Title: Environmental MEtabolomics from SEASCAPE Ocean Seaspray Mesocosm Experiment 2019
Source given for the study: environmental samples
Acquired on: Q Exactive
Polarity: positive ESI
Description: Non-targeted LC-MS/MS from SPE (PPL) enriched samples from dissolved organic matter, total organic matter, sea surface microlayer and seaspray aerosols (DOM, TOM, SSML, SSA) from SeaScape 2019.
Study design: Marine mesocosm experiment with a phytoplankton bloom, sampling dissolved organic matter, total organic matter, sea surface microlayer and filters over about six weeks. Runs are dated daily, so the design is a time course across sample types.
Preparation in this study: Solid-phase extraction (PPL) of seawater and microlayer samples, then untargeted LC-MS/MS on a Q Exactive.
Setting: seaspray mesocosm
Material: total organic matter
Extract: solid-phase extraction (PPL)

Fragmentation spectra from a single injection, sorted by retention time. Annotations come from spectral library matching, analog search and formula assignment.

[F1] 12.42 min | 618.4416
strong (>30%): 59.049 [C3H7O+] 89.059 [C4H9O2+] 117.091 [C6H13O2+]
medium (5-30%): 115.075 [C6H11O2+] 122.126 133.086 [C6H13O3+] 156.102 [C8H14NO2+] 184.073 206.073 452.431
Result: Ion C29H64NO12+, likely [M+NH4]+ of C29H60O12; structure open.
Structure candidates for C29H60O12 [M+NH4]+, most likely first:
- CC(CO)OCC(C)OCC(C)OCC(C)OCC(C)OCC(C)OCC(C)OCCOCCOCCOCCO (in silico) (0.16)
- other (0.84)

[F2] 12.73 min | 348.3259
strong (>30%): 256.264 [C16H34NO+] 348.326 [C23H42NO+ precursor]
medium (5-30%): 91.054 [C7H7+]
weak (<5%): 58.065 [C3H8N+] 145.065 146.068 240.268 [C16H34N+] 256.228
Result: Ion formula C23H42NO+; adduct and structure open.

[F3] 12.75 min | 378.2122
strong (>30%): 129.055 [C6H9O3+] 143.070 [C7H11O3+] 147.065 [C6H11O4+] 161.081 [C7H13O4+] 201.112 [C10H17O4+] 215.128 [C11H19O4+]
medium (5-30%): 101.060 [C5H9O2+] 111.044 [C6H7O2+] 115.075 [C6H11O2+] 183.102 [C10H15O3+]
Result: Ion C17H32NO8+, likely [M+NH4]+ of C17H28O8; structure open.
Structure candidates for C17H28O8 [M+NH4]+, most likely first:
- COC(=O)CCCCC(=O)OCCCCOC(=O)CCCCC(=O)O (in silico) (0.07)
- O=C(O)CCCCCC(=O)OCCCCOC(=O)CCCCC(=O)O (in silico) (0.04)
- other (0.89)

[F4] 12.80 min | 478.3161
strong (>30%): 90.055 [C3H8NO2+] 227.143 [C16H19O+] 243.138 [C16H19O2+] 307.242 317.226 [C24H29+] 335.237 [C24H31O+] 353.247 [C24H33O2+]
medium (5-30%): 199.148 [C15H19+] 209.132 [C16H17+] 253.159 [C18H21O+]
Result: Ion C27H44NO6+, likely [M+H]+ of C27H43NO6; structure open.
Structure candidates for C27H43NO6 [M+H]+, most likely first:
- CC(NC(=O)CCC(C)C1CCC2C3C(O)CC4CC(O)CCC4(C)C3CC(=O)C12C)C(=O)O (in silico) (0.12)
- other (0.88)

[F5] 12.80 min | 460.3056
strong (>30%): 90.055 [C3H8NO2+] 227.143 [C16H19O+] 317.226 [C24H29+] 335.237 [C24H31O+] 353.248 [C24H33O2+]
medium (5-30%): 199.148 [C15H19+] 209.132 [C16H17+] 235.148 [C18H19+] 253.159 275.179
Result: Ion formula C27H42NO5+; adduct and structure open.

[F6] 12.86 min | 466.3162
strong (>30%): 355.264 [C24H35O2+]
medium (5-30%): 159.116 [C12H15+] 213.164 [C16H21+] 227.143 [C16H19O+] 245.154 [C16H21O2+] 337.254
weak (<5%): 76.039 [C2H6NO2+] 209.131 [C16H17+] 227.178 273.185 [C18H25O2+]
Result: Ion formula C26H44NO6+; adduct and structure open. Likely class: Steroids and steroid derivatives.

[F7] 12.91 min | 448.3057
strong (>30%): 213.164 [C16H21+] 319.242 [C24H31+] 337.253 [C24H33O+] 355.263 [C24H35O2+] 412.285 [C26H38NO3+]
medium (5-30%): 159.117 [C12H15+] 199.148 [C15H19+] 227.144 227.179 [C17H23+] 309.258 [C23H33+]
Result: Ion formula C26H42NO5+; adduct and structure open. Likely class: Steroids and steroid derivatives.

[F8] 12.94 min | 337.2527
strong (>30%): 209.133 [C16H17+] 319.242 [C24H31+] 337.253 [C24H33O+ precursor]
medium (5-30%): 227.143 [C16H19O+]
weak (<5%): 211.148 [C16H19+] 223.148 [C17H19+] 225.164 [C17H21+] 237.164 [C18H21+] 293.227 [C22H29+] 320.246
Result: Ion formula probably C24H33O+. May be an in-source fragment of F7.

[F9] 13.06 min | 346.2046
strong (>30%): 158.063 [C7H12NOS+] 176.074 [C7H14NO2S+] 194.085 [C7H16NO3S+] 298.201 [C16H28NO4+]
medium (5-30%): 91.054 [C7H7+] 110.060 [C6H8NO+] 128.071 [C6H10NO2+] 159.048 [C7H11O2S+] 254.248 [C16H32NO+] 328.194 [C17H30NO3S+]
Result: Ion formula probably C17H32NO4S+.

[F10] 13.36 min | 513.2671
strong (>30%): 513.267 [C24H42NaO10+ precursor]
medium (5-30%): 441.210 [C20H34NaO9+]
weak (<5%): 241.105 [C10H18NaO5+] 295.152 [C14H24NaO5+] 296.155 369.154 441.158 442.213
Result: Ion C24H42NaO10+, likely [M+Na]+ of C24H42O10; structure open.
Structure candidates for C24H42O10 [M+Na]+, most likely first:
- O=C(CCCCC(=O)OCCCCOC(=O)CCCCC(=O)OCCCCO)OCCCCO (0.14)
- other (0.86)

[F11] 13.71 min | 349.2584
strong (>30%): 57.033 [C3H5O+] 59.049 [C3H7O+] 99.080 [C6H11O+] 115.075 [C6H11O2+] 256.264
medium (5-30%): 81.070 [C6H9+] 91.054 [C7H7+] 97.064 [C6H9O+] 157.122 [C9H17O2+] 271.170
Result: Ion formula C18H37O6+; adduct and structure open.
Structure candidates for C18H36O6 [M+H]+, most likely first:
- C=CCOCC(C)OCC(C)OCC(C)OCC(C)OCC(C)O (0.06)
- C=CCOC(C)COC(C)COC(C)COC(C)COC(C)CO (0.06)
- other (0.88)

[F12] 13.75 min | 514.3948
strong (>30%): 89.059 [C4H9O2+] 97.101 [C7H13+] 133.086 [C6H13O3+]
medium (5-30%): 69.070 [C5H9+] 83.085 [C6H11+] 95.085 [C7H11+] 107.070 [C4H11O3+] 109.101 [C8H13+] 111.117 [C8H15+] 177.112 [C8H17O4+]
Result: Ion C25H56NO9+, likely [M+NH4]+ of C25H52O9; structure open.
Structure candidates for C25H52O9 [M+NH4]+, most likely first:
- CCCCCCCCCC(O)COCCOCCOCCOCCOCCOCCOCCO (0.19)
- OCCCCCCCCCCCOCCOCCOCCOCCOCCOCCOCCO (in silico) (0.15)
- other (0.66)

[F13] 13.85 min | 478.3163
strong (>30%): 90.055 [C3H8NO2+] 227.144 [C16H19O+] 317.226 [C24H29+] 335.237 [C24H31O+]
medium (5-30%): 199.148 [C15H19+] 209.133 [C16H17+] 235.148 [C18H19+] 253.160 291.211 353.248 [C24H33O2+]
Result: Ion C27H44NO6+, likely [M+H]+ of C27H43NO6; structure open. Likely class: Steroids and steroid derivatives.

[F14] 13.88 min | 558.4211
strong (>30%): 89.060 [C4H9O2+] 97.101 [C7H13+] 133.086 [C6H13O3+]
medium (5-30%): 69.070 [C5H9+] 83.085 [C6H11+] 95.086 [C7H11+] 107.070 [C4H11O3+] 109.101 [C8H13+] 111.117 [C8H15+] 177.112 [C8H17O4+]
Result: Ion C27H60NO10+, likely [M+NH4]+ of C27H56O10; structure open.
Structure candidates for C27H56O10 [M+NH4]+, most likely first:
- OCCCCCCCCCCCOCCOCCOCCOCCOCCOCCOCCOCCO (in silico) (0.09)
- CCCCCCCCCC(O)COCCOCCOCCOCCOCCOCCOCCOCCO (0.06)
- other (0.85)

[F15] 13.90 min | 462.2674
strong (>30%): 126.022 [C2H8NO3S+] 208.064 [C7H14NO4S+] 209.133 [C16H17+] 227.144 [C16H19O+] 319.242 [C24H31+] 337.253 [C24H33O+] 462.267 [C26H40NO4S+ precursor]
medium (5-30%): 199.148 [C15H19+] 213.164 [C16H21+] 227.179 [C17H23+]
Result: Ion formula probably C26H40NO4S+.

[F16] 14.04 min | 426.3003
strong (>30%): 90.055 [C3H8NO2+] 319.242 [C24H31+] 337.253 [C24H33O+] 426.300 [C27H40NO3+ precursor]
medium (5-30%): 172.097 [C8H14NO3+] 199.148 [C15H19+] 213.164 [C16H21+] 227.143 [C16H19O+] 295.241 [C22H31+] 309.257 [C23H33+]
Result: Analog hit: Ala-CA | CC(NC(=O)CCC(C)C1CCC2C3C(O)CC4CC(O)CCC4(C)C3CC(O)C12C)C(=O)O | [M+H-2H2O]+ | delta -18.0106 | -H2O. Ion formula C27H40NO3+. The scaffold is a hypothesis.

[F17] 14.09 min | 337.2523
strong (>30%): 337.253 [C24H33O+ precursor]
medium (5-30%): 209.132 [C16H17+] 227.143 [C16H19O+] 319.242 [C24H31+]
weak (<5%): 211.148 [C16H19+] 225.164 [C17H21+] 237.164 [C18H21+] 255.174 [C18H23O+] 293.226 [C22H29+] 320.245
Result: Ion formula probably C24H33O+. May be an in-source fragment of F16.

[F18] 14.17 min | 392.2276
strong (>30%): 129.054 [C6H9O3+] 161.081 [C7H13O4+] 215.127 [C11H19O4+] 229.143 [C12H21O4+]
medium (5-30%): 111.044 [C6H7O2+] 115.075 [C6H11O2+] 143.070 [C7H11O3+] 147.065 [C6H11O4+] 149.023 [C8H5O3+] 207.101 [C12H15O3+]
Result: Ion C18H34NO8+, likely [M+NH4]+ of C18H30O8; structure open. Likely class: Carboxylic acids and derivatives.
Structure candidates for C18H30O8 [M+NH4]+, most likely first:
- CC(C)(COC(=O)CCCCCC(=O)O)COC(=O)CCCCC(=O)O (in silico) (0.15)
- other (0.85)

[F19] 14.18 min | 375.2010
strong (>30%): 129.055 [C6H9O3+] 143.070 [C7H11O3+] 147.065 [C6H11O4+] 161.081 [C7H13O4+] 215.128 [C11H19O4+] 229.143 [C12H21O4+]
medium (5-30%): 69.070 [C5H9+] 101.059 [C5H9O2+] 111.044 [C6H7O2+] 115.075 [C6H11O2+]
Result: Ion C18H31O8+, likely [M+H]+ of C18H30O8; structure open.

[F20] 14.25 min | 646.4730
strong (>30%): 89.059 [C4H9O2+] 97.101 [C7H13+] 133.086 [C6H13O3+]
medium (5-30%): 69.070 [C5H9+] 83.085 [C6H11+] 95.085 [C7H11+] 107.070 [C4H11O3+] 109.101 [C8H13+] 111.116 [C8H15+] 139.111 [C9H15O+]
Result: Ion C31H68NO12+, likely [M+NH4]+ of C31H64O12; structure open.
Structure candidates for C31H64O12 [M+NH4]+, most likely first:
- OCCCCCCCCCCCOCCOCCOCCOCCOCCOCCOCCOCCOCCOCCO (in silico) (0.04)
- CCCCCCCCCC(O)COCCOCCOCCOCCOCCOCCOCCOCCOCCOCCO (in silico) (0.04)
- CCCCCCCCCCC(O)OCCOCCOCCOCCOCCOCCOCCOCCOCCOCCO (in silico) (0.03)
- other (0.89)

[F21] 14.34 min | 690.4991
strong (>30%): 89.059 [C4H9O2+] 97.101 [C7H13+] 133.086 [C6H13O3+]
medium (5-30%): 59.049 [C3H7O+] 69.070 [C5H9+] 83.085 [C6H11+] 87.044 [C4H7O2+] 95.085 [C7H11+] 109.101 [C8H13+] 139.112 [C9H15O+]
Result: Ion C33H72NO13+, likely [M+NH4]+ of C33H68O13; structure open. Likely class: Organooxygen compounds.
Structure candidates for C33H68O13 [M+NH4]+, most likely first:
- OCCCCCCCCCCCOCCOCCOCCOCCOCCOCCOCCOCCOCCOCCOCCO (in silico) (0.11)
- other (0.89)

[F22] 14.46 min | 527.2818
strong (>30%): 527.282 [C25H44NaO10+ precursor]
medium (5-30%): 309.167 [C15H26NaO5+] 455.225 [C21H36NaO9+]
weak (<5%): 129.054 [C6H9O3+] 147.065 [C6H11O4+] 241.104 [C10H18NaO5+] 287.185 [C15H27O5+] 310.170 383.167 [C17H28NaO8+] 456.228
Result: Ion C25H44NaO10+, likely [M+Na]+ of C25H44O10; structure open.
Structure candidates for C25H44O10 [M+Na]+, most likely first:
- CCC(O)COC(=O)CCCCC(=O)OCC(C)(C)COC(=O)CCCCC(=O)OCC(O)CC (in silico) (0.09)
- CC(C)(COC(=O)CCCCC(=O)OCCCCO)COC(=O)CCCCC(=O)OCCCCO (in silico) (0.03)
- other (0.88)

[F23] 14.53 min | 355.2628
strong (>30%): 355.263 [C24H35O2+ precursor]
medium (5-30%): 145.101 [C11H13+] 159.117 [C12H15+] 199.148 [C15H19+] 213.164 [C16H21+] 227.179 [C17H23+] 241.195 [C18H25+] 245.153 [C16H21O2+]
weak (<5%): 254.203 [C19H26+•] 273.185 [C18H25O2+]
Result: Ion formula C24H35O2+; adduct and structure open. Likely class: Steroids and steroid derivatives.

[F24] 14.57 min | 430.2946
strong (>30%): 158.081 [C7H12NO3+ from *C(C)CCC(=O)NCC(=O)O] 199.148 [C15H19+] 213.163 [C16H21+] 319.241 [C24H31+] 337.252 [C24H33O+] 412.284 [C26H38NO3+]
medium (5-30%): 76.039 [C2H6NO2+] 209.132 [C16H17+] 227.142 [C16H19O+] 227.179 [C17H23+]
Result: [M+H-2H2O]+ of glycocholic acid (C26H43NO6); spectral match. CC(CCC(=O)NCC(=O)O)C1CCC2C3C(O)CC4CC(O)CCC4(C)C3CC(O)C12C

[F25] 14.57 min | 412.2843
strong (>30%): 189.127 [C13H17O+] 205.122 [C13H17O2+] 207.138 [C13H19O2+] 319.242 [C24H31+] 337.253 [C24H33O+]
medium (5-30%): 142.098 158.081 [C7H12NO3+] 213.164 [C16H21+] 253.089 412.285 [C26H38NO3+ precursor]
Result: Ion C26H38NO3+, likely [M+H-2H2O]+ of C26H41NO5; structure open.

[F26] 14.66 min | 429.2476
strong (>30%): 101.059 [C5H9O2+] 129.054 [C6H9O3+] 147.065 [C6H11O4+] 215.128 [C11H19O4+]
medium (5-30%): 69.070 [C5H9+] 111.044 [C6H7O2+] 130.058 179.106 [C11H15O2+] 197.117 [C11H17O3+] 216.131
Result: Ion formula C22H37O8+; adduct and structure open.

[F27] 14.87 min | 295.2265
strong (>30%): 151.112 [C10H15O+] 277.216 [C18H29O2+] 295.227 [C18H31O3+ precursor]
medium (5-30%): 93.071 95.087 99.082 109.101 [C8H13+] 121.101 [C9H13+] 137.096 [C9H13O+] 165.127 [C11H17O+]
Result: Ion C18H31O3+, likely [M+H]+ of C18H30O3; structure open.

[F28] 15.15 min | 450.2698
strong (>30%): 129.055 [C6H9O3+] 215.128 [C11H19O4+] 273.169 [C14H25O5+]
medium (5-30%): 101.060 [C5H9O2+] 111.044 [C6H7O2+] 143.069 [C7H11O3+] 147.065 [C6H11O4+] 161.081 [C7H13O4+] 201.113 [C10H17O4+]
weak (<5%): 103.121
Result: Ion C21H40NO9+, likely [M+NH4]+ of C21H36O9; structure open.

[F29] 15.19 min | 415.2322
strong (>30%): 111.044 [C6H7O2+] 129.054 [C6H9O3+] 215.127 [C11H19O4+]
medium (5-30%): 115.075 [C6H11O2+] 143.070 [C7H11O3+] 147.065 [C6H11O4+] 161.081 [C7H13O4+] 183.101 [C10H15O3+] 201.112 [C10H17O4+] 229.143 [C12H21O4+]
Result: Ion formula C21H35O8+; adduct and structure open.

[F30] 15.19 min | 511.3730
strong (>30%): 58.065 [C3H8N+] 104.107 [C5H14NO+] 123.117 [C9H15+] 140.143 [C9H18N+] 342.263 [C19H36NO4+] 464.373
medium (5-30%): 81.070 [C6H9+] 84.080 [C5H10N+] 105.110 132.102 [C6H14NO2+]
Result: Ion formula C28H51N2O6+; adduct and structure open.

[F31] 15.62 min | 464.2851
strong (>30%): 129.055 [C6H9O3+] 229.143 [C12H21O4+]
medium (5-30%): 101.059 [C5H9O2+] 111.044 [C6H7O2+] 115.075 [C6H11O2+] 143.070 [C7H11O3+] 147.065 [C6H11O4+] 161.081 [C7H13O4+] 215.128 [C11H19O4+] 287.185 [C15H27O5+]
Result: Ion C22H42NO9+, likely [M+NH4]+ of C22H38O9; structure open.

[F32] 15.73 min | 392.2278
strong (>30%): 115.075 [C6H11O2+] 129.054 [C6H9O3+] 143.070 [C7H11O3+] 161.081 [C7H13O4+] 215.128 [C11H19O4+]
medium (5-30%): 97.065 [C6H9O+] 111.044 [C6H7O2+] 147.065 [C6H11O4+] 183.101 [C10H15O3+] 216.131
Result: Ion C18H34NO8+, likely [M+NH4]+ of C18H30O8; structure open.
Structure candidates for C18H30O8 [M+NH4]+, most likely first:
- COC(=O)CCCCC(=O)OCCCCOC(=O)CCCCC(=O)OC (0.31)
- other (0.69)

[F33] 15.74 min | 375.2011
strong (>30%): 115.075 [C6H11O2+] 129.054 [C6H9O3+] 143.070 [C7H11O3+] 161.081 [C7H13O4+] 215.128 [C11H19O4+]
medium (5-30%): 83.049 [C5H7O+] 97.064 [C6H9O+] 111.044 [C6H7O2+] 147.065 [C6H11O4+] 183.101 [C10H15O3+]
Result: Ion formula C18H31O8+; adduct and structure open.

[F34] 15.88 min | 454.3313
strong (>30%): 319.242 [C24H31+] 337.252 [C24H33O+]
medium (5-30%): 76.039 [C2H6NO2+] 118.086 [C5H12NO2+] 158.081 [C7H12NO3+] 209.132 [C16H17+] 213.164 [C16H21+] 227.143 [C16H19O+] 227.179 [C17H23+] 295.245
Result: Ion C29H44NO3+, likely [M+H-2H2O]+ of C29H47NO5; structure open.

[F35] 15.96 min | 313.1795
strong (>30%): 159.080 [C11H11O+] 185.096 [C13H13O+] 313.179 [C20H25O3+ precursor]
medium (5-30%): 145.065 [C10H9O+] 157.101 [C12H13+] 197.096 [C14H13O+] 211.112 [C15H15O+] 267.174 [C19H23O+]
weak (<5%): 249.163 [C19H21+] 252.150
Result: Ion formula C20H25O3+; adduct and structure open. Likely class: Prenol lipids.

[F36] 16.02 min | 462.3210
strong (>30%): 90.055 [C3H8NO2+] 176.129 [C8H18NO3+] 238.164 [C10H24NO5+] 319.242 [C24H31+] 337.253 [C24H33O+] 374.367
medium (5-30%): 172.097 [C8H14NO3+] 209.132 [C16H17+] 213.164 [C16H21+] 227.143 [C16H19O+]
Result: Ion formula C27H44NO5+; adduct and structure open. Likely class: Steroids and steroid derivatives.

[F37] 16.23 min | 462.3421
strong (>30%): 104.107 [C5H14NO+] 462.343 [C24H48NO7+ precursor]
medium (5-30%): 132.102 [C6H14NO2+]
weak (<5%): 86.096
Result: Ion formula C24H48NO7+; adduct and structure open.

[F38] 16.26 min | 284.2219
strong (>30%): 100.112 [C6H14N+] 252.196 [C15H26NO2+]
medium (5-30%): 98.096 [C6H12N+] 224.201 [C14H26NO+] 284.222 [C16H30NO3+ precursor]
weak (<5%): 153.091
Result: Ion C16H30NO3+, likely [M+H]+ of C16H29NO3; structure open.
Structure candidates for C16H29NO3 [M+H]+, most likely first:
- methyl 9-(azepan-1-yl)-9-oxononanoate, COC(=O)CCCCCCCC(=O)N1CCCCCC1 (0.34)
- other (0.66)
